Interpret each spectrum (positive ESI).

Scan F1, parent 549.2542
69.0341 -> 57 = C4H5O+, 85.0289 -> 387 = C4H5O2+, 97.0287 -> 125 = C5H5O2+, 109.0285 -> 52 = C6H5O2+, 123.0806 -> 75 = C8H11O+
127.0390 -> 227, 133.1013 -> 66, 145.0495 -> 296, 151.0752 -> 292 = C9H11O2+, 153.0909 -> 53 = C9H13O2+
163.1117 -> 116 = C11H15O+, 181.1223 -> 109 = C11H17O2+, 189.1273 -> 102 = C13H17O+, 191.1430 -> 105 = C13H19O+, 207.1379 -> 999 = C13H19O2+
209.1533 -> 73 = C13H21O2+, 225.1480 -> 205 = C13H21O3+, 387.2010 -> 137 = C19H31O8+, 549.2554 -> 175 = C25H41O13+ precursor
Composition C25H41O13+; not identified further. RT 261 s.

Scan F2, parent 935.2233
163.0389 -> 999 = C9H7O3+, 187.0390 -> 49 = C11H7O3+, 271.0606 -> 47 = C15H11O5+, 325.0926 -> 181 = C15H17O8+, 329.0666 -> 51 = C17H13O7+
353.0646 -> 98 = C19H13O7+, 455.0950 -> 42, 473.0999 -> 59 = C12H25O19+, 491.1012 -> 41, 515.0964 -> 96 = C28H19O10+
533.1074 -> 53 = C28H21O11+, 611.1367 -> 118, 635.1424 -> 180 = C32H27O14+, 653.1530 -> 135 = C32H29O15+, 677.1406 -> 65
815.1827 -> 44 = C41H35O18+
Ion C45H43O22+, likely [M+H]+ of C45H42O22; structure open. RT 262 s.
Ranked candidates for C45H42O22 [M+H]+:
  O=C(C=Cc1ccc(O)c(O)c1)OC1C(c2c(O)c(C3OC(CO)C(O)C(O)C3OC(=O)C=Cc3ccc(O)c(O)c3)c3oc(-c4ccc(O)c(O)c4)cc(=O)c3c2O)OC(CO)C(O)C1O (in silico) (0.17)
  other (0.83)

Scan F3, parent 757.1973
163.0388 -> 999 = C9H7O3+, 177.0545 -> 460 = C10H9O3+, 271.0585 -> 59, 295.0599 -> 60 = C17H11O5+, 313.0706 -> 87 = C17H13O6+
325.0924 -> 100 = C15H17O8+, 337.0713 -> 200 = C19H13O6+, 339.1077 -> 57 = C16H19O8+, 355.0792 -> 86, 361.0701 -> 50 = C21H13O6+
379.0811 -> 138 = C21H15O7+, 395.0749 -> 64 = C21H15O8+, 409.0908 -> 77 = C22H17O8+, 421.0923 -> 145 = C23H17O8+, 427.1002 -> 60
433.1132 -> 55 = C21H21O10+, 439.1017 -> 137 = C23H19O9+, 457.1124 -> 330 = C23H21O10+, 475.1204 -> 132, 499.1055 -> 86
517.1132 -> 130 = C28H21O10+, 523.1191 -> 79, 541.1267 -> 56, 601.1337 -> 139, 619.1452 -> 98 = C32H27O13+
637.1495 -> 154, 670.4292 -> 69, 691.1644 -> 56 = C35H31O15+ loss of CH6O3
Ion C36H37O18+, likely [M+H]+ of C36H36O18; structure open. RT 262 s.

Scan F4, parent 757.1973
163.0389 -> 999 = C9H7O3+, 271.0618 -> 58, 295.0610 -> 68 = C17H11O5+, 313.0698 -> 118 = C17H13O6+, 325.0926 -> 94 = C15H17O8+
337.0708 -> 185 = C19H13O6+, 355.0798 -> 192, 367.0804 -> 52 = C20H15O7+, 379.0806 -> 142 = C21H15O7+, 391.0797 -> 64
409.0916 -> 70 = C22H17O8+, 415.1020 -> 129 = C21H19O9+, 421.0912 -> 130 = C23H17O8+, 427.1019 -> 93 = C22H19O9+, 433.1121 -> 129 = C21H21O10+
439.1018 -> 155 = C23H19O9+, 457.1123 -> 532 = C23H21O10+, 475.1220 -> 153 = C23H23O11+, 481.1055 -> 75 = C14H25O18+, 499.1083 -> 105 = C21H23O14+
517.1125 -> 115 = C28H21O10+, 541.1343 -> 64 = C27H25O12+, 559.1480 -> 55, 583.1251 -> 62, 595.1489 -> 55
601.1349 -> 66, 619.1431 -> 84 = C32H27O13+, 637.1578 -> 165 = C32H29O14+
Ion C36H37O18+, likely [M+H]+ of C36H36O18; structure open. RT 261 s.

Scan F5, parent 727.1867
107.9394 -> 50, 147.0442 -> 57 = C9H7O2+, 163.0388 -> 999 = C9H7O3+, 283.0605 -> 81 = C16H11O5+, 325.0911 -> 142 = C15H17O8+
337.0703 -> 131 = C19H13O6+, 349.0677 -> 82, 367.0822 -> 81 = C20H15O7+, 379.0818 -> 137 = C21H15O7+, 391.0819 -> 211 = C22H15O7+
409.0888 -> 209, 427.1017 -> 94 = C22H19O9+, 457.1131 -> 71 = C23H21O10+, 487.1041 -> 102 = C27H19O9+, 517.1131 -> 101 = C28H21O10+
541.1115 -> 137, 571.1230 -> 217, 589.1315 -> 150, 607.1396 -> 71, 637.1478 -> 62
661.1575 -> 131 = C34H29O14+ loss of CH6O3, 670.4630 -> 65
Ion C35H35O17+, likely [M+H]+ of C35H34O17; structure open. RT 261 s.
Ranked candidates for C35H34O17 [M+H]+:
  O=C(C=Cc1ccc(O)c(O)c1)OC1C(c2c(O)c(C3OCC(O)C(O)C3O)c(O)c3c(=O)cc(-c4ccc(O)cc4)oc23)OC(CO)C(O)C1O (in silico) (0.07)
  O=C(C=Cc1ccc(O)c(O)c1)OC1C(c2c(O)c(C3OC(CO)C(O)C(O)C3O)c(O)c3c(=O)cc(-c4ccc(O)cc4)oc23)OCC(O)C1O (in silico) (0.04)
  other (0.89)

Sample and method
Source: Thalictrum dioicum
Instrument: Orbitrap Fusion
Study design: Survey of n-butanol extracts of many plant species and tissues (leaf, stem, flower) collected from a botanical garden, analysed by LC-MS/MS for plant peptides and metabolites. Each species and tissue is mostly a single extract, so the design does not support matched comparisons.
Material: leaf
Setting: botanical garden, adult live plants
Title: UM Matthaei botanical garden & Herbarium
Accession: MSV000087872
